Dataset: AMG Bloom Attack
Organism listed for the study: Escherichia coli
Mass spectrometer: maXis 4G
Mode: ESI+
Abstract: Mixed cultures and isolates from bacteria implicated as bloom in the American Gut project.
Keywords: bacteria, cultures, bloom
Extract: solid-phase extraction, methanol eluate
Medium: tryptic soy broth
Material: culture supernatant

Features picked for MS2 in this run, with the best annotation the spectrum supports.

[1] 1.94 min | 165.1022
81.0311:1 84.9613:6 98.0678:2 102.9716:2 107.0440:2 116.9652:2 120.0807:2[C8H10N+] 122.0827:34 123.0546:1 123.0913:15[C7H11N2+] 124.0959:3 134.0981:2 135.0926:1 143.9835:2 147.0917:5[C9H11N2+] 149.1058:1 152.0487:2 165.1034:100[C9H13N2O+ (precursor)]
Annotation?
C9H13N2O+; most likely C9H12N2O as [M+H]+. No structure assigned. (p = 0.95)

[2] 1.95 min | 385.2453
86.0956:11[C5H12N+] 110.0734:9 120.0822:6 126.0556:6[C6H8NO2+] 129.1016:5[C6H13N2O+] 136.0742:7 155.0825:5[C7H11N2O2+] 169.1343:20[C9H17N2O+] 183.1500:22[C10H19N2O+] 189.1233:9[C8H17N2O3+] 197.1294:39[C10H17N2O2+] 211.1454:18 229.1552:6[C11H21N2O3+] 244.1635:5[C11H22N3O3+] 286.1776:100 287.1808:12 310.2103:8[C16H28N3O3+] 385.2450:68
Best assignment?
C18H33N4O5+; most likely C18H32N4O5 as [M+H]+. No structure assigned. (p = 0.94).
Possible structures for C18H32N4O5 [M+H]+ (probability): CC(C)CC(NC(=O)C1CCCN1C(=O)C(N)C(C)C)C(=O)NCC(=O)O (in silico): 17% | CCC(C)C(NC(=O)C1CCCN1C(=O)C(N)C(C)C)C(=O)NCC(=O)O (in silico): 5% | none of these: 78%

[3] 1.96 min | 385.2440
84.0797:7[C5H10N+] 86.0968:16[C5H12N+] 110.0705:8[C5H8N3+] 120.0792:5[C8H10N+] 129.1028:7[C6H13N2O+] 136.0753:7[C8H10NO+] 169.1330:17[C9H17N2O+] 183.1505:21[C10H19N2O+] 189.1226:12[C8H17N2O3+] 197.1281:37[C10H17N2O2+] 211.1439:16[C11H19N2O2+] 244.1620:3 283.1416:5[C12H19N4O4+] 286.1761:100[C13H24N3O4+] 287.1810:11 310.2132:10[C16H28N3O3+] 315.1532:3 385.2453:61[C18H33N4O5+ (precursor)]
What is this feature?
C18H33N4O5+; most likely C18H32N4O5 as [M+H]+. No structure assigned. (p = 0.98).
Possible structures for C18H32N4O5 [M+H]+ (probability): CC(C)CC(NC(=O)C1CCCN1C(=O)C(N)C(C)C)C(=O)NCC(=O)O (in silico): 15% | CCC(C)C(NC(=O)C1CCCN1C(=O)C(N)C(C)C)C(=O)NCC(=O)O (in silico): 4% | none of these: 81%

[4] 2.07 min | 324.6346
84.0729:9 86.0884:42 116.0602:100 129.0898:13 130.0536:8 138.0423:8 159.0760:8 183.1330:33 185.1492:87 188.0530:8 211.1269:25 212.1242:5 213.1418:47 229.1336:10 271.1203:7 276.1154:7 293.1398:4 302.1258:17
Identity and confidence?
Unassigned.

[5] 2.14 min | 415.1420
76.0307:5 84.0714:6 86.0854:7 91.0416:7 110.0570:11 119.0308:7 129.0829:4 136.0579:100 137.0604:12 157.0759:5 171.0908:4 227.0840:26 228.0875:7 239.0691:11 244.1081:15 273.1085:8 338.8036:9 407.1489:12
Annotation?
Unassigned.

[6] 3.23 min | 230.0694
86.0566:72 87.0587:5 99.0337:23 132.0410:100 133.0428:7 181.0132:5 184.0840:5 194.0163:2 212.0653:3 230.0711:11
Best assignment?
Unknown.

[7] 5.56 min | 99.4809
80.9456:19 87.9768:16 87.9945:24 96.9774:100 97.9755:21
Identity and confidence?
Unknown.

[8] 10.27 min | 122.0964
79.0545:9[C6H7+] 89.9392:4 90.9460:23 97.0342:3 97.9455:5 99.9480:21 100.9460:7 103.0536:3 105.0480:3 105.0695:100[C8H9+] 106.0734:4 107.9477:3 108.9540:4 110.0370:3 113.9633:29 115.9443:5 117.9581:8 122.0963:18[C8H12N+ (precursor)]
Which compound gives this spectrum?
Composition C8H12N+; not identified further. (p = 0.98)

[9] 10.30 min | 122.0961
79.0538:5[C6H7+] 88.0260:2 89.9379:2 90.9470:12 98.0059:2 98.9468:2 99.9468:28 100.9469:4 105.0487:4 105.0693:100[C8H9+] 106.0693:3 108.9579:7 111.9664:3 112.9657:4 113.9629:24 115.9431:2 117.9545:5 122.0970:32[C8H12N+ (precursor)]
Best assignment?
Composition C8H12N+; not identified further. (p = 0.98)

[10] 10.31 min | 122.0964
79.0545:2 88.0219:2 90.9486:13 99.9482:17 103.0514:3 105.0697:100[C8H9+] 107.9581:2 108.9580:4 113.9642:13 116.9772:2 117.9568:7 122.0959:20[C8H12N+ (precursor)]
Best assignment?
Composition C8H12N+; not identified further. (p = 0.98)

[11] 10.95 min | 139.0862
81.0444:1 85.9440:3 96.0668:2 97.0420:2 98.9848:2 101.9513:2 108.0680:2 109.0766:21[C6H9N2+] 110.0585:2[C6H8NO+] 110.0771:3 111.9673:2 120.0681:4 121.0757:35[C7H9N2+] 122.0485:2 122.0732:1 126.9708:3 139.0860:100[C7H11N2O+ (precursor)]
Which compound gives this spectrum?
C7H11N2O+; most likely C7H10N2O as [M+H]+. No structure assigned. (p = 0.90).
Possible structures for C7H10N2O [M+H]+ (probability): 2-(3-methylpyrazin-2-yl)ethanol, Cc1nccnc1CCO: 15% | 2-(6-methylpyrazin-2-yl)ethanol, Cc1cncc(CCO)n1: 15% | 2-(5-methylpyrazin-2-yl)ethanol, Cc1cnc(CCO)cn1: 5% | 3-(2-methyl-1H-imidazol-5-yl)prop-2-en-1-ol, Cc1ncc(C=CCO)[nH]1: 3% | none of these: 62%

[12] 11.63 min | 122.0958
103.0549:3 105.0693:100[C8H9+] 106.0718:3 122.0959:21[C8H12N+ (precursor)]
Best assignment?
Composition C8H12N+; not identified further. (p = 1.00)

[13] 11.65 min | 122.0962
79.0557:3 95.0473:2 98.0026:3 105.0693:100[C8H9+] 106.0691:2 122.0956:20[C8H12N+ (precursor)]
Which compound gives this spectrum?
Composition C8H12N+; not identified further. Class: Benzene and substituted derivatives. (p = 1.00)

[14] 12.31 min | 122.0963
92.0280:2 103.0536:4 105.0690:100[C8H9+] 106.0750:3 113.9632:2 122.0945:21[C8H12N+ (precursor)]
What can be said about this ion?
Composition C8H12N+; not identified further. (p = 1.00)

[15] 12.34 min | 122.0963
88.0292:3 103.0539:2 105.0693:100[C8H9+] 119.0159:2 122.0968:20[C8H12N+ (precursor)]
What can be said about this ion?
Composition C8H12N+; not identified further. (p = 1.00)

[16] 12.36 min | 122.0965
79.0548:4 103.0532:2 105.0699:100[C8H9+] 108.0246:2 122.0966:12[C8H12N+ (precursor)]
What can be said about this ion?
Composition C8H12N+; not identified further. Class: Benzene and substituted derivatives. (p = 1.00)

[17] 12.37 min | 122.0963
103.0546:2 105.0480:5 105.0696:100[C8H9+] 106.0712:6 122.0969:19[C8H12N+ (precursor)]
Identity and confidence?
Composition C8H12N+; not identified further. (p = 1.00)
